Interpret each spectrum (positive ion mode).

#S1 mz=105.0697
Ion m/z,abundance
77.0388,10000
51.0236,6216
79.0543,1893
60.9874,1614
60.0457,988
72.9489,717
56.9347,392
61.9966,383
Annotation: Ion formula C8H9+; adduct and structure open.
Peaks: 79.0543: C6H7+ (C2H2 lost); 77.0388: C6H5+ (C2H4 lost); 51.0236: C4H3+ (C4H6 lost)

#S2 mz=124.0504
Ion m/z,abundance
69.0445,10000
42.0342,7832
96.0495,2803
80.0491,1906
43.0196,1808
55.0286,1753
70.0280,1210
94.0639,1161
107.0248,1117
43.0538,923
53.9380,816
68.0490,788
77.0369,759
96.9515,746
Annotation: Ion C5H6N3O+, likely [M+H]+ of C5H5N3O; structure open.
Peaks: 70.0280: C3H4NO+ (C2H2N2 lost); 69.0445: C3H5N2+ (C2HNO lost); 68.0490: C4H6N+ (CN2O lost); 55.0286: C2H3N2+ (C3H3NO lost); 42.0342: C2H4N+ (C3H2N2O lost)

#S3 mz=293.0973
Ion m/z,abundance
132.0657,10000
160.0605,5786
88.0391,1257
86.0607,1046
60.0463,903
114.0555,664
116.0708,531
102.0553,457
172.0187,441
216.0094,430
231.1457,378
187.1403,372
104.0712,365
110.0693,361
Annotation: EDTA, O=C(O)CN(CCN(CC(=O)O)CC(=O)O)CC(=O)O; C10H16N2O8, [M+H]+. No standard was run. Likely class: Carboxylic acids and derivatives.
Peaks: 160.0605: C6H10NO4+ from *CCN(CC(=O)O)CC(=O)O; 132.0657: C5H10NO3+ (C5H7NO5 lost); 116.0708: C5H10NO2+ (C5H7NO6 lost); 114.0555: C5H8NO2+ (C5H9NO6 lost); 102.0553: C4H8NO2+ (C6H9NO6 lost); 88.0391: C3H6NO2+; 86.0607: C4H8NO+
Chance of each structure for C10H16N2O8 [M+H]+: EDTA, O=C(O)CN(CCN(CC(=O)O)CC(=O)O)CC(=O)O 0.90; not listed 0.10

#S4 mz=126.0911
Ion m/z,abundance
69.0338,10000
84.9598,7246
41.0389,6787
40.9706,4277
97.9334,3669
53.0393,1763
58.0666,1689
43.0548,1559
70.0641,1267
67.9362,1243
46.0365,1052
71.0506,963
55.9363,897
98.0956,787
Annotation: Ion formula C7H12NO+; adduct and structure open.
Peaks: 98.0956: C6H12N+ (CO lost); 70.0641: C4H8N+ (C3H4O lost); 69.0338: C4H5O+ (C3H7N lost); 53.0393: C4H5+ (C3H7NO lost); 43.0548: C3H7+ (C4H5NO lost); 41.0389: C3H5+ (C4H7NO lost)

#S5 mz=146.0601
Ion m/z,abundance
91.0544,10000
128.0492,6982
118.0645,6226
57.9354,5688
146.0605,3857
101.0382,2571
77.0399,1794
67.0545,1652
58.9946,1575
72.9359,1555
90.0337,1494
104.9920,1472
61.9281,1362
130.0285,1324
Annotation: Ion formula C9H8NO+; adduct and structure open. Likely class: Quinolines and derivatives.
Peaks: 146.0605: precursor; 128.0492: C9H6N+ (H2O lost); 118.0645: C8H8N+ (CO lost); 101.0382: C8H5+ (CH3NO lost); 91.0544: C7H7+ (C2HNO lost); 90.0337: C6H4N+ (C3H4O lost)

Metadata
Organism: Homo sapiens
MS platform: 6545 Q-TOF LC/MS
Study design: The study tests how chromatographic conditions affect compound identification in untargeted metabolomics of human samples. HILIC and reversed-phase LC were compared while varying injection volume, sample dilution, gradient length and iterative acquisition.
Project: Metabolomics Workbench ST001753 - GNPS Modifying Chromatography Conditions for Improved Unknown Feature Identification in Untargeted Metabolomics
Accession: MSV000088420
